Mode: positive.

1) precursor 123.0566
123.0565   100 "C6H7N2O+ (precursor)"
80.0512   66 "C5H6N+ loss of HNCO"
96.0444   16 "C5H6NO+ loss of HCN"
78.0339   7 "C5H4N+ loss of CH3NO"
81.0552   2
Assignment: Best structure, with high confidence: Nicotinamide, NC(=O)c1cccnc1 (C6H6N2O, [M+H]+). Class: Pyridines and derivatives. (p = 0.91). Retention time: 113 s.
Ranked candidates for C6H6N2O [M+H]+: Nicotinamide, NC(=O)c1cccnc1, p=91%; something else, p=9%

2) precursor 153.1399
153.1401   100 "C9H17N2+ (precursor)"
96.0814   15 "C6H10N+ loss of C3H7N"
125.1081   7 "C7H13N2+ loss of C2H4"
98.0885   7
112.1038   5
111.0920   5 "C6H11N2+ loss of C3H6"
Assignment: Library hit: 1,8-Diazabicyclo[5.4.0]undec-7-ene; C9H16N2; [M+H]+; C1CCCC2=NCCCN2C1. Regioisomers cannot be ruled out by MS2. (Azepanes). Retention time: 366 s.

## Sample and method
Acquired on: maXis
This injection: run type: pooled QC
Study: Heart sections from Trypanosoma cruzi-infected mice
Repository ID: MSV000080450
